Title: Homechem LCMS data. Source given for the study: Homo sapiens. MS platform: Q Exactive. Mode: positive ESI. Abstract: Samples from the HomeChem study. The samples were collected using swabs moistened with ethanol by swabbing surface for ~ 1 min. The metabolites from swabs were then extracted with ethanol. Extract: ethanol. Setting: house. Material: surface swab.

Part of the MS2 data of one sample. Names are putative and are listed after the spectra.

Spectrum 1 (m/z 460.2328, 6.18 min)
105.034 ... 37.7 <C7H5O+>
119.999 ... 1.4
123.044 ... 5.8 <C7H7O2+>
149.023 ... 17.6 <C8H5O3+>
167.033 ... 8.6 <C8H7O4+>
191.107 ... 100.0 <C12H15O2+>
217.086 ... 10.3 <C13H13O3+>
235.097 ... 15.4 <C13H15O4+>
253.050 ... 6.0 <C15H9O4+>
253.107 ... 20.5 <C13H17O5+>
321.170 ... 68.4 <C18H25O5+ loss of C7H9NO2>
357.134 ... 11.4 <C20H21O6+ loss of C5H13NO>
392.717 ... 1.4
425.195 ... 9.5 <C25H29O6+ loss of H2O + NH3>
443.208 ... 1.7
Spectrum 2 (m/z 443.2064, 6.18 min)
79.054 ... 1.4
95.049 ... 3.3
105.034 ... 60.2 <C7H5O+>
123.044 ... 8.2 <C7H7O2+>
149.023 ... 31.0 <C8H5O3+>
167.034 ... 12.2 <C8H7O4+>
191.107 ... 100.0 <C12H15O2+>
217.086 ... 16.7 <C13H13O3+>
235.097 ... 16.6 <C13H15O4+>
253.050 ... 6.9 <C15H9O4+ loss of C10H22O3>
253.107 ... 30.6 <C13H17O5+ loss of C12H14O2>
321.170 ... 55.6 <C18H25O5+ loss of C7H6O2>
357.133 ... 11.2 <C20H21O6+ loss of C5H10O>
425.196 ... 3.3
Spectrum 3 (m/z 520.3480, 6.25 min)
83.049 ... 5.9 <C5H7O+>
101.060 ... 22.6 <C5H9O2+>
111.044 ... 53.3 <C6H7O2+>
129.055 ... 49.2 <C6H9O3+>
147.065 ... 14.8 <C6H11O4+>
151.111 ... 1.4
179.107 ... 4.0 <C11H15O2+>
185.117 ... 15.4 <C10H17O3+>
197.117 ... 7.4 <C11H17O3+>
203.128 ... 2.8
215.128 ... 32.9 <C11H19O4+>
271.190 ... 100.0 <C15H27O4+>
283.191 ... 1.6
301.201 ... 31.8 <C16H29O5+>
417.249 ... 1.6
429.248 ... 23.4
485.311 ... 19.6 <C26H45O8+ loss of H2O + NH3>
Spectrum 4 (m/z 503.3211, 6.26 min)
83.049 ... 13.6 <C5H7O+>
89.059 ... 1.9
93.070 ... 2.5
101.060 ... 44.1 <C5H9O2+>
105.070 ... 2.1
109.101 ... 2.1
111.044 ... 81.0 <C6H7O2+>
129.055 ... 70.8 <C6H9O3+>
133.101 ... 2.0
147.065 ... 25.9 <C6H11O4+>
151.112 ... 2.2
179.106 ... 3.7
185.117 ... 16.3 <C10H17O3+>
197.118 ... 8.9 <C11H17O3+>
203.128 ... 3.5
215.128 ... 31.8 <C11H19O4+>
260.204 ... 1.9
271.190 ... 100.0 <C15H27O4+>
301.201 ... 29.8 <C16H29O5+>
387.393 ... 1.9
429.248 ... 18.3 <C22H37O8+ loss of C4H10O>
485.312 ... 18.6 <C26H45O8+ loss of H2O>
Spectrum 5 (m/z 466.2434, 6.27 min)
83.049 ... 2.3
101.060 ... 6.2 <C5H9O2+>
108.848 ... 1.6
111.044 ... 13.0 <C6H7O2+>
129.055 ... 8.4 <C6H9O3+>
141.103 ... 1.5
141.835 ... 1.5
147.065 ... 2.3
149.023 ... 57.4 <C8H5O3+>
167.034 ... 10.9 <C8H7O4+>
179.107 ... 5.7 <C11H15O2+>
199.075 ... 1.5
215.127 ... 3.4
217.086 ... 18.7 <C13H13O3+>
228.203 ... 1.6
235.097 ... 93.9 <C13H15O4+>
253.107 ... 10.5 <C13H17O5+>
303.159 ... 8.9 <C18H23O4+ loss of C6H13NO4>
321.170 ... 17.3 <C18H25O5+ loss of C6H11NO3>
381.154 ... 3.0
447.897 ... 1.6
449.217 ... 100.0 <C24H33O8+ loss of NH3>
Spectrum 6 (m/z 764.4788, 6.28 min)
83.049 ... 5.7 <C5H7O+>
101.060 ... 18.1 <C5H9O2+>
111.044 ... 43.1 <C6H7O2+>
129.055 ... 37.9 <C6H9O3+>
133.101 ... 2.2
147.065 ... 22.2 <C6H11O4+>
151.111 ... 2.3
179.107 ... 8.8 <C11H15O2+>
197.117 ... 12.2 <C11H17O3+>
215.128 ... 100.0 <C11H19O4+>
233.138 ... 1.7
265.180 ... 1.2
283.190 ... 8.3 <C16H27O4+>
301.201 ... 40.4 <C16H29O5+>
343.176 ... 1.9
411.237 ... 1.0
429.248 ... 76.6 <C22H37O8+>
515.321 ... 15.1 <C27H47O9+>
557.294 ... 3.8
643.369 ... 43.4
729.442 ... 25.6 <C38H65O13+ loss of H2O + NH3>
Spectrum 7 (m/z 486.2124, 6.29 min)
93.070 ... 4.3 <C7H9+>
128.093 ... 3.3
149.023 ... 100.0 <C8H5O3+>
199.075 ... 8.4 <C13H11O2+>
217.086 ... 36.5 <C13H13O3+>
235.076 ... 4.1 <C16H11O2+>
235.096 ... 22.3 <C13H15O4+>
303.159 ... 3.9
383.112 ... 29.9 <C21H19O7+ loss of C5H13NO>
401.123 ... 16.6 <C21H21O8+ loss of C5H11N>
469.185 ... 60.3 <C26H29O8+ loss of NH3>
Spectrum 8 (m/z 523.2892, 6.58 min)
83.049 ... 6.7 <C5H7O+>
101.060 ... 26.7 <C5H9O2+>
111.044 ... 46.6 <C6H7O2+>
129.054 ... 42.5 <C6H9O3+>
147.065 ... 12.1 <C6H11O4+>
149.023 ... 53.6 <C8H5O3+>
167.034 ... 21.9 <C8H7O4+>
179.107 ... 5.3 <C11H15O2+>
185.117 ... 10.5 <C10H17O3+>
197.117 ... 1.9
203.127 ... 2.5
205.086 ... 4.7 <C12H13O3+>
215.128 ... 2.5
217.086 ... 21.6 <C13H13O3+>
235.096 ... 82.3 <C13H15O4+>
253.107 ... 30.8 <C13H17O5+>
271.190 ... 13.7 <C15H27O4+>
291.159 ... 8.3 <C17H23O4+>
303.158 ... 5.8 <C18H23O4+>
321.169 ... 100.0 <C18H25O5+>
449.217 ... 54.6 <C24H33O8+ loss of C4H10O>
505.279 ... 7.9 <C28H41O8+ loss of H2O>
Spectrum 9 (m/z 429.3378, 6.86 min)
81.070 ... 61.2 <C6H9+>
85.065 ... 46.2
93.070 ... 47.4 <C7H9+>
95.086 ... 100.0 <C7H11+>
105.070 ... 29.2 <C8H9+>
107.086 ... 86.1 <C8H11+>
109.101 ... 97.0 <C8H13+>
119.085 ... 42.6 <C9H11+>
121.101 ... 53.2 <C9H13+>
123.080 ... 26.0
123.117 ... 29.7 <C9H15+>
125.096 ... 92.7
133.101 ... 48.0 <C10H13+>
135.117 ... 34.4 <C10H15+>
147.117 ... 34.2 <C11H15+>
149.097 ... 25.0 <C10H13O+>
149.133 ... 35.3 <C11H17+>
159.117 ... 27.1 <C12H15+>
161.132 ... 34.9 <C12H17+>
179.070 ... 26.0
189.127 ... 46.5 <C13H17O+>
207.065 ... 21.9
Spectrum 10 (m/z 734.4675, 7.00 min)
83.049 ... 12.9 <C5H7O+>
101.060 ... 39.8 <C5H9O2+>
111.044 ... 87.9 <C6H7O2+>
129.054 ... 83.6 <C6H9O3+>
133.101 ... 2.5
147.065 ... 26.4 <C6H11O4+>
151.111 ... 3.9
179.107 ... 9.4 <C11H15O2+>
185.117 ... 18.7 <C10H17O3+>
197.117 ... 16.0 <C11H17O3+>
203.128 ... 2.4
215.128 ... 76.5 <C11H19O4+>
271.190 ... 100.0 <C15H27O4+>
283.190 ... 7.2 <C16H27O4+>
301.201 ... 23.3 <C16H29O5+>
429.248 ... 62.9 <C22H37O8+>
485.311 ... 35.6 <C26H45O8+>
515.321 ... 8.0 <C27H47O9+>
557.299 ... 2.1
613.358 ... 4.5
643.369 ... 22.3
699.431 ... 11.5 <C37H63O12+ loss of H2O + NH3>
Spectrum 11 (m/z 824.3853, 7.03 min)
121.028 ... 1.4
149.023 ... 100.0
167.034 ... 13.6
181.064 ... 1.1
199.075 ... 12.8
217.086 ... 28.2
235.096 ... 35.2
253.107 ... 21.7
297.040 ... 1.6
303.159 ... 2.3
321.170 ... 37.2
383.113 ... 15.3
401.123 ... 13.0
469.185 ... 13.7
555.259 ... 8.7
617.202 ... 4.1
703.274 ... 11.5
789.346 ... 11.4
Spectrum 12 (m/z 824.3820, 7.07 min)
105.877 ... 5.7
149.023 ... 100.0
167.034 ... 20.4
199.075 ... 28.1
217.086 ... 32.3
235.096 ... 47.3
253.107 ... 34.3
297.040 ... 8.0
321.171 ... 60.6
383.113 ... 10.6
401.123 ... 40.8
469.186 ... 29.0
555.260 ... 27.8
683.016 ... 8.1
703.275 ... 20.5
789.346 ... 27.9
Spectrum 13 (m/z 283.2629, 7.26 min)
79.054 ... 24.1 <C6H7+>
81.070 ... 77.1 <C6H9+>
83.086 ... 97.4 <C6H11+>
85.101 ... 17.5 <C6H13+ loss of C12H22O2>
93.070 ... 50.3 <C7H9+ loss of C11H26O2>
95.086 ... 69.9 <C7H11+ loss of C11H24O2>
97.065 ... 38.4 <C6H9O+ loss of C12H26O>
97.101 ... 90.6 <C7H13+ loss of C11H22O2>
107.085 ... 54.6 <C8H11+ loss of C10H24O2>
109.101 ... 46.2 <C8H13+ loss of C10H22O2>
111.080 ... 26.7 <C7H11O+ loss of C11H24O>
111.117 ... 31.8 <C8H15+ loss of C10H20O2>
121.101 ... 82.9 <C9H13+ loss of C9H22O2>
123.117 ... 32.6 <C9H15+ loss of C9H20O2>
125.096 ... 17.1 <C8H13O+ loss of C10H22O>
135.117 ... 100.0 <C10H15+ loss of C8H20O2>
137.132 ... 19.1 <C10H17+ loss of C8H18O2>
149.132 ... 60.4 <C11H17+ loss of C7H18O2>
163.148 ... 34.6
219.211 ... 88.2 <C16H27+ loss of C2H8O2>
237.221 ... 61.3 <C16H29O+ loss of C2H6O>
283.264 ... 17.3 <C18H35O2+ (precursor)>
Spectrum 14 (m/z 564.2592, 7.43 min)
79.054 ... 1.0
95.049 ... 1.6
105.033 ... 54.3 <C7H5O+>
123.044 ... 7.8 <C7H7O2+>
149.024 ... 3.6
191.107 ... 100.0 <C12H15O2+>
217.086 ... 7.5 <C13H13O3+>
235.096 ... 4.4 <C13H15O4+>
253.050 ... 10.2 <C15H9O4+>
357.133 ... 11.1 <C20H21O6+>
423.314 ... 1.1
425.138 ... 1.4
425.196 ... 29.0 <C25H29O6+ loss of C7H9NO2>
Spectrum 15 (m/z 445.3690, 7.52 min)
81.070 ... 25.6 <C6H9+>
83.086 ... 9.4 <C6H11+>
93.070 ... 10.0 <C7H9+>
95.086 ... 27.1 <C7H11+>
107.086 ... 19.6 <C8H11+>
109.101 ... 16.4 <C8H13+>
111.117 ... 8.6 <C8H15+>
121.101 ... 16.6 <C9H13+>
123.117 ... 15.8 <C9H15+>
125.096 ... 7.8 <C8H13O+>
133.101 ... 9.5 <C10H13+>
135.116 ... 9.7 <C10H15+>
145.101 ... 7.4 <C11H13+>
147.117 ... 10.7 <C11H15+>
173.096 ... 17.7 <C12H13O+>
175.111 ... 24.0 <C12H15O+>
191.106 ... 50.0 <C12H15O2+>
269.191 ... 9.1
287.201 ... 38.2
391.339 ... 7.8
409.348 ... 22.5
427.357 ... 100.0 <C29H47O2+ loss of H2O>
Spectrum 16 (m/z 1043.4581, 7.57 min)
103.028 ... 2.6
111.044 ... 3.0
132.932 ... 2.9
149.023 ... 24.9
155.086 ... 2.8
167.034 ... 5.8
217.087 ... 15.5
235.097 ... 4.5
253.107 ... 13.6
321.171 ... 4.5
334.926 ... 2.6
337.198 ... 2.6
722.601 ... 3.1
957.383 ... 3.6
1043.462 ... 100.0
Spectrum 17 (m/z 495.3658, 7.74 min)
78.989 ... 3.7
81.070 ... 4.9 <C6H9+>
95.049 ... 5.8 <C6H7O+>
95.086 ... 7.0 <C7H11+>
121.100 ... 4.2 <C9H13+>
183.100 ... 10.4 <C8H16NaO3+>
240.173 ... 4.0
313.273 ... 11.0 <C19H37O3+ loss of C8H15NaO3>
327.957 ... 5.1
495.365 ... 100.0 <C27H52NaO6+ (precursor)>
Spectrum 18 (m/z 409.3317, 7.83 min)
79.054 ... 2.9
81.070 ... 7.4 <C6H9+>
83.086 ... 4.5 <C6H11+>
85.101 ... 10.4 <C6H13+>
91.054 ... 4.2 <C7H7+>
93.070 ... 16.7 <C7H9+>
95.049 ... 51.2 <C6H7O+>
95.085 ... 6.9 <C7H11+>
107.086 ... 6.8 <C8H11+>
109.065 ... 6.1 <C7H9O+>
109.101 ... 3.9
111.080 ... 100.0 <C7H11O+>
121.102 ... 3.5
133.101 ... 2.8
135.080 ... 28.1 <C9H11O+>
147.117 ... 2.9
151.075 ... 9.7 <C9H11O2+>
153.091 ... 24.5 <C9H13O2+>
163.075 ... 5.6 <C10H11O2+>
165.091 ... 5.2 <C10H13O2+>
177.091 ... 7.5 <C11H13O2+>
191.107 ... 4.1 <C12H15O2+>
Spectrum 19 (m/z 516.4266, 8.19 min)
81.070 ... 28.1 <C6H9+>
83.086 ... 11.2 <C6H11+>
85.101 ... 16.1 <C6H13+>
85.107 ... 5.2
95.086 ... 16.0 <C7H11+>
109.101 ... 15.2 <C8H13+>
123.117 ... 61.7 <C9H15+>
133.101 ... 27.6 <C10H13+>
151.112 ... 10.7 <C10H15O+>
187.133 ... 40.0 <C10H19O3+>
243.160 ... 56.1 <C13H23O4+>
313.274 ... 100.0 <C19H37O3+>
446.058 ... 6.8
481.388 ... 73.7 <C29H53O5+ loss of H2O + NH3>
497.935 ... 6.7
Spectrum 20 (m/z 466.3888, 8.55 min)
79.055 ... 17.0 <C6H7+>
83.049 ... 8.5 <C5H7O+>
91.054 ... 5.5 <C7H7+>
93.070 ... 18.8 <C7H9+>
95.048 ... 5.8 <C6H7O+>
97.064 ... 5.2 <C6H9O+>
99.044 ... 73.7 <C5H7O2+>
101.060 ... 13.6 <C5H9O2+>
105.070 ... 33.0 <C8H9+>
119.085 ... 21.8 <C9H11+>
133.101 ... 100.0 <C10H13+>
142.078 ... 10.5 <C11H10+•>
147.117 ... 35.3 <C11H15+>
157.101 ... 24.9 <C12H13+>
175.111 ... 53.4 <C12H15O+>
180.232 ... 5.3
193.122 ... 46.1 <C12H17O2+>
238.276 ... 5.4
Spectrum 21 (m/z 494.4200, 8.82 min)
79.054 ... 11.3 <C6H7+>
83.049 ... 5.7 <C5H7O+>
93.070 ... 13.0 <C7H9+>
99.044 ... 86.5 <C5H7O2+>
101.059 ... 8.7 <C5H9O2+>
105.070 ... 55.9 <C8H9+>
107.086 ... 6.0 <C8H11+>
119.085 ... 29.3 <C9H11+>
133.101 ... 100.0 <C10H13+>
142.077 ... 7.7
147.117 ... 30.3 <C11H15+>
157.101 ... 20.2 <C12H13+>
175.112 ... 40.2 <C12H15O+>
193.122 ... 27.9 <C12H17O2+>
290.226 ... 5.8
415.256 ... 6.9
428.951 ... 6.3
Spectrum 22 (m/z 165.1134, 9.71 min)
83.060 ... 21.9 <C4H7N2+ loss of C4H6N2>
103.879 ... 1.1
107.060 ... 83.5 <C6H7N2+ loss of C2H6N2>
123.092 ... 3.7
124.087 ... 39.3 <C6H10N3+ loss of C2H3N>
125.071 ... 3.0
145.880 ... 1.1
148.087 ... 100.0 <C8H10N3+ loss of NH3>
165.114 ... 71.1 <C8H13N4+ (precursor)>

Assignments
1 (460.2328): Ion C25H34NO7+, likely [M+NH4]+ of C25H30O7; structure open. Class: Benzene and substituted derivatives.
2 (443.2064): Composition C25H31O7+; not identified further.
3 (520.3480): Ion C26H50NO9+, likely [M+NH4]+ of C26H46O9; structure open. Class: Carboxylic acids and derivatives. (p = 0.99)
4 (503.3211): Ion C26H47O9+, likely [M+H]+ of C26H46O9; structure open.
5 (466.2434): Ion C24H36NO8+, likely [M+NH4]+ of C24H32O8; structure open.
6 (764.4788): Ion C38H70NO14+, likely [M+NH4]+ of C38H66O14; structure open. (p = 0.95)
7 (486.2124): Ion C26H32NO8+, likely [M+NH4]+ of C26H28O8; structure open.
Candidates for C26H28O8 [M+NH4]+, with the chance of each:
0.17 CC1(C)COC(=O)c2cccc(c2)C(=O)OCC(C)(C)COC(=O)c2cccc(c2)C(=O)OC1
0.16 CC1(C)COC(=O)c2ccc(cc2)C(=O)OCC(C)(C)COC(=O)c2ccc(cc2)C(=O)OC1
0.15 O=C1OCCCCCOC(=O)c2ccc(cc2)C(=O)OCCCCCOC(=O)c2ccc1cc2
0.04 CC1(C)COC(=O)c2ccccc2C(=O)OCC(C)(C)COC(=O)c2ccccc2C(=O)OC1
0.48 not listed
8 (523.2892): Tentative composition C28H43O9+. (p = 0.78)
9 (429.3378): Level 3: related to the [M+H-H2O]+ ion of Lithocholic acid, CC(CCC(=O)O)C1CCC2C3CCC4CC(O)CCC4(C)C3CCC12C, with +C4H6O (+70.0419 Da). That gives C28H45O3+. The formula is firmer than the structure.
10 (734.4675): Ion C37H68NO13+, likely [M+NH4]+ of C37H64O13; structure open.
11 (824.3853): Not annotated.
12 (824.3820): Unknown.
13 (283.2629): Composition C18H35O2+; not identified further. (p = 1.00)
14 (564.2592): Ion C32H38NO8+, likely [M+NH4]+ of C32H34O8; structure open. (p = 0.98)
15 (445.3690): Ion C29H49O3+, likely [M+H]+ of C29H48O3; structure open.
16 (1043.4581): No annotation.
17 (495.3658): Ion C27H52NaO6+, likely [M+Na]+ of C27H52O6; structure open. Another ion of the same compound would help confirm this.
18 (409.3317): Composition C25H45O4+; not identified further. (p = 0.95)
19 (516.4266): Tentative composition C29H58NO6+.
20 (466.3888): Composition C28H52NO4+; not identified further.
21 (494.4200): Tentative composition C30H56NO4+.
22 (165.1134): Composition C8H13N4+; not identified further. (p = 1.00)
